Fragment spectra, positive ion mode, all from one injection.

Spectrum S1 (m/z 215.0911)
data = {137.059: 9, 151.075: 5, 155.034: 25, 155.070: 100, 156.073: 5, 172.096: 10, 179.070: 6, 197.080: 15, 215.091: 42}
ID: Likely formula C10H14O5 ([M+H]+, ion C10H15O5+). RT 103 s.

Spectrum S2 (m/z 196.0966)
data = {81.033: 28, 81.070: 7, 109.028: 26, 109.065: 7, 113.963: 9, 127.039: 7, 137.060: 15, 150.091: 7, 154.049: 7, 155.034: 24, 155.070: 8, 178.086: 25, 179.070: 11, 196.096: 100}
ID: Composition C10H14NO3+; not identified further. RT 101 s.

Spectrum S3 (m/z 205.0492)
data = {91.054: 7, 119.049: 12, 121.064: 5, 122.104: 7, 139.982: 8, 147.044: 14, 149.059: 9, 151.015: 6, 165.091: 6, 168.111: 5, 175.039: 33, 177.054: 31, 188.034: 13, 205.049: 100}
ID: Best ion formula, uncertain: C11H9O4+. RT 102 s.

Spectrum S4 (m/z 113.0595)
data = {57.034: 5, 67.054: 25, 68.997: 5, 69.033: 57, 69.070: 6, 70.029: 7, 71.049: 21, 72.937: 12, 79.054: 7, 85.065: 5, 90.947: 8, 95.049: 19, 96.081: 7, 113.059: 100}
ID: Composition C6H9O2+; not identified further. RT 104 s.
Candidates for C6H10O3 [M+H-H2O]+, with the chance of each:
- (Hydroxyethyl)methacrylate, C=C(C)C(=O)OCCO 14%
- none of these 86%

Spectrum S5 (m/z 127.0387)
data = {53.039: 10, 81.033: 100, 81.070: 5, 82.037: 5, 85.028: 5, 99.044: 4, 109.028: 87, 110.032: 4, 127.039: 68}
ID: Composition C6H7O3+; not identified further. RT 102 s.

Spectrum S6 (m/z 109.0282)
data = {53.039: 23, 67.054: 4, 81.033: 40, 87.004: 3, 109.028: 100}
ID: Composition C6H5O2+; not identified further. RT 102 s.
Candidates, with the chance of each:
- 1,4-benzoquinone, O=C1C=CC(=O)C=C1 as [M+H]+ 27%
- 5-Hydroxymethyl-2-furancarboxaldehyde, O=Cc1ccc(CO)o1 as [M+H-H2O]+ 10%
- 1,2-Benzoquinone, O=C1C=CC=CC1=O as [M+H]+ 6%
- none of these 57%

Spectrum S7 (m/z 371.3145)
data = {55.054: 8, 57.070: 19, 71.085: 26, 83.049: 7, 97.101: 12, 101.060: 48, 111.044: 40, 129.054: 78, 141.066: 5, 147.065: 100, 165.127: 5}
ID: Formula C22H42O4, ion [M+H]+. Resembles Di(2-ethylhexyl) adipate (CCCCC(CC)COC(=O)CCCCC(=O)OCC(CC)CCCC) but not peak for peak; possibly an isomer. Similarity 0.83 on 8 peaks. RT 105 s.

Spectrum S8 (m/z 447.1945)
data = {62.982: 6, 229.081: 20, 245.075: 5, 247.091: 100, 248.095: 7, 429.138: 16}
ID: Unassigned. RT 107 s.

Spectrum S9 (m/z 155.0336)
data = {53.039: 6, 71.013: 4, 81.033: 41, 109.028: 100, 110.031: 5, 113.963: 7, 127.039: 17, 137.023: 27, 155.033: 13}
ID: Composition C7H7O4+; not identified further. RT 100 s.

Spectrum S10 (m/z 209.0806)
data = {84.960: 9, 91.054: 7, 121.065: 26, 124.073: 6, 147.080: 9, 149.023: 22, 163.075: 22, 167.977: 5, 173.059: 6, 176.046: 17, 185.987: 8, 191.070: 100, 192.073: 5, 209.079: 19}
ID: Likely formula C11H12O4 ([M+H]+, ion C11H13O4+). RT 106 s.

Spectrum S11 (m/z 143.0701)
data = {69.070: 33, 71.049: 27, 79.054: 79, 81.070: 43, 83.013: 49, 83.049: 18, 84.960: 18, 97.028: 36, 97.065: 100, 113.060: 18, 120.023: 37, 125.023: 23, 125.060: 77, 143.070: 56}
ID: Composition C7H11O3+; not identified further. RT 104 s.

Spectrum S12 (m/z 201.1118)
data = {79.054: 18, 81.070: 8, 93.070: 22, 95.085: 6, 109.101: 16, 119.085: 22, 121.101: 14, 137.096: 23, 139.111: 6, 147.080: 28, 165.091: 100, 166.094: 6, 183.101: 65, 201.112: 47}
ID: Composition C10H17O4+; not identified further. RT 102 s.

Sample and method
Organism: Alternaria
Instrument: Q Exactive
Material: fungal culture extract
Extract: ethyl acetate
Time: 3 weeks
Method: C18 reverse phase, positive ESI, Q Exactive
Title: Chemical and Genetic Fungal Diversity
Tags: LCMS, ALTERNARIA
